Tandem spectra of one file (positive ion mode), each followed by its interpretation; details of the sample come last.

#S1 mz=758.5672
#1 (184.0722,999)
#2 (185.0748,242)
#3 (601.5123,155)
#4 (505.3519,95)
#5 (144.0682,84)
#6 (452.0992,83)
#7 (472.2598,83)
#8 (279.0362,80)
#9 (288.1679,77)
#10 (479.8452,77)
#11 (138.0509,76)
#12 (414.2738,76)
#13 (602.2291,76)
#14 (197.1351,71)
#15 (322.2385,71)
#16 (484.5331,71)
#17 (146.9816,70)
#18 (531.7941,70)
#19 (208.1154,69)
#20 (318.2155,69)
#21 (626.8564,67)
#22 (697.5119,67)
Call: Lipid PC 34:2 (C42H80NO8P, [M+H]+); chains and positions are not fixed. Elutes at 375 s.
Fragment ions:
  m/z 697.5119 C40H74O7P+ (C2H7NO lost)
  m/z 322.2385 C19H32NO3+
  m/z 184.0722 C5H15NO4P+

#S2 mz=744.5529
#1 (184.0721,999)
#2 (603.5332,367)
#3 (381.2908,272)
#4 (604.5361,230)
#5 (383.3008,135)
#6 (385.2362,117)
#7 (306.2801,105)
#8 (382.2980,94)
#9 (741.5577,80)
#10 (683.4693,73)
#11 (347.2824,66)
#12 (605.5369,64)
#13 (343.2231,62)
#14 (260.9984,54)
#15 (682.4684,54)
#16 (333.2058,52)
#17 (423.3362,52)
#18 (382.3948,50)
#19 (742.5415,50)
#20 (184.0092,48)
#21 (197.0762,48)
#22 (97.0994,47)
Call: Composition C41H79NO8P+; not identified further. Elutes at 503 s.
Fragment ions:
  m/z 603.5332 C39H71O4+ (C2H8NO4P lost)
  m/z 343.2231 C15H36O6P+
  m/z 333.2058 C20H29O4+
  m/z 306.2801 C20H36NO+
  m/z 184.0721 C5H15NO4P+

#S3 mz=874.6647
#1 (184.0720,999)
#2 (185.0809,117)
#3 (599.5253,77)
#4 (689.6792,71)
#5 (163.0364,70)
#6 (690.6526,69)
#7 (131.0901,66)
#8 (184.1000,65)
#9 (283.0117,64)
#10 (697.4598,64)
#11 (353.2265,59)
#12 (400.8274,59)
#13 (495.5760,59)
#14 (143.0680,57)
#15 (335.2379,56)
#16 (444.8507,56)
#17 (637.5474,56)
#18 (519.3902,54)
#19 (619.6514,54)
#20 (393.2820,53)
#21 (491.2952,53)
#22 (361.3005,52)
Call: Level 3: PC O-44:7 | C52H92NO7P | [M+H]+. Elutes at 508 s.
Fragment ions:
  m/z 689.6792 C46H89O3+ (C6H4NO4P lost)
  m/z 353.2265 C27H29+
  m/z 335.2379 C24H31O+
  m/z 185.0809 C9H13O4+
  m/z 184.0720 C5H15NO4P+

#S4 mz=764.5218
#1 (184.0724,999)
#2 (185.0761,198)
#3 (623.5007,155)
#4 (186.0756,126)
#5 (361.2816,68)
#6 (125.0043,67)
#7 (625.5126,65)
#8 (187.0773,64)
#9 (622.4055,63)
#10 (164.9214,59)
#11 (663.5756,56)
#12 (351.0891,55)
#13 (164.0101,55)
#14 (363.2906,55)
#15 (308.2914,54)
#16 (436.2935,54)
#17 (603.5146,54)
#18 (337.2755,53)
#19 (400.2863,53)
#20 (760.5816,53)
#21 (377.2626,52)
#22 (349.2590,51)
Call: Composition C43H75NO8P+; not identified further. Class: Glycerophospholipids. Elutes at 509 s.
Fragment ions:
  m/z 603.5146 C42H67O2+ (CH8NO6P lost)
  m/z 400.2863 C25H38NO3+
  m/z 363.2906 C23H39O3+
  m/z 184.0724 C5H15NO4P+
  m/z 164.0101 C4H7NO4P+

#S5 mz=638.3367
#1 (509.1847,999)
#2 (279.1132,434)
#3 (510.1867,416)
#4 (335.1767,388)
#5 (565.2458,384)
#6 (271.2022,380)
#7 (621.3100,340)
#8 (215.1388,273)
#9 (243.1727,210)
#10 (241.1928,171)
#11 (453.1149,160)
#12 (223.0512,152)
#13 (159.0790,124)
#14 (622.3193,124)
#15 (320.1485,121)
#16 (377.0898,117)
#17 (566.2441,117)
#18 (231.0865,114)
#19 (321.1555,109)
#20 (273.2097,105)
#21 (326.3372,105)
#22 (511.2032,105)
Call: Composition C33H54NO7P2+; not identified further. Another ion of the same compound would help confirm this. Elutes at 529 s.
Fragment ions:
  m/z 622.3193 C33H52O7P2+•
  m/z 621.3100 C33H51O7P2+ (NH3 lost)
  m/z 566.2441 C28H42NO7P2+ (C5H12 lost)
  m/z 565.2458 C29H43O7P2+ (C4H11N lost)
  m/z 511.2032 C25H37O7P2+ (C8H17N lost)
  m/z 509.1847 C25H35O7P2+ (C8H19N lost)
  m/z 377.0898 C15H23O7P2+
  m/z 335.1767 C19H28O3P+
  m/z 243.1727 C17H23O+
  m/z 223.0512 C11H12O3P+

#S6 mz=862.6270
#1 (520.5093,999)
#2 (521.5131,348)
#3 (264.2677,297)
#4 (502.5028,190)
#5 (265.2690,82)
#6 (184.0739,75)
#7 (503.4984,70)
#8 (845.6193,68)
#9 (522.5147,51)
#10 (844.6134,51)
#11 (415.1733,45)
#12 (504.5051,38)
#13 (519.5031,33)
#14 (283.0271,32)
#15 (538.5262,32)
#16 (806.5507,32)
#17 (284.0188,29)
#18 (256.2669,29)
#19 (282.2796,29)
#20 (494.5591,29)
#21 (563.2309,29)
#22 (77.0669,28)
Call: C46H88NO13+; most likely C46H87NO13 as [M+H]+. No structure assigned. Elutes at 561 s.
Fragment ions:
  m/z 844.6134 C46H86NO12+ (H2O lost)
  m/z 520.5093 C34H66NO2+
  m/z 415.1733 C23H27O7+
  m/z 264.2677 C18H34N+

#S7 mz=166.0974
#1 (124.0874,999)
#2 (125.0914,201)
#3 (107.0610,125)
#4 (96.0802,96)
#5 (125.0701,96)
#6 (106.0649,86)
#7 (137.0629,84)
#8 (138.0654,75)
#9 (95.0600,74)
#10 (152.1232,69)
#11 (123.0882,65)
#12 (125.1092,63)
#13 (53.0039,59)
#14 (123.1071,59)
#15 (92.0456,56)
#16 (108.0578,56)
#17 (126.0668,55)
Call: C8H12N3O+; most likely C8H11N3O as [M+H]+. No structure assigned. Elutes at 735 s.
Fragment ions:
  m/z 138.0654 C6H8N3O+ (C2H4 lost)
  m/z 126.0668 C5H8N3O+ (C3H4 lost)
  m/z 125.0701 C6H9N2O+ (C2H3N lost)
  m/z 124.0874 C6H10N3+ (C2H2O lost)
  m/z 107.0610 C6H7N2+ (C2H5NO lost)
  m/z 106.0649 C7H8N+ (CH4N2O lost)
  m/z 96.0802 C6H10N+ (C2H2N2O lost)
  m/z 95.0600 C5H7N2+ (C3H5NO lost)
Ranked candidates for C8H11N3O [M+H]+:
  N-(4,6-dimethylpyrimidin-2-yl)acetamide, CC(=O)Nc1nc(C)cc(C)n1, p=0.05
  N-(2,5-dimethylpyrimidin-4-yl)acetamide, CC(=O)Nc1nc(C)ncc1C (in silico), p=0.05
  something else, p=0.90

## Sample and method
Study organism: Pseudomonas aeruginosa group
MS platform: maXis
Health: cystic fibrosis
Setting: pH 6.5
Material: sputum culture in artificial CF medium
Dataset: WinCF pH Experiments
Keywords: cystic fibrosis
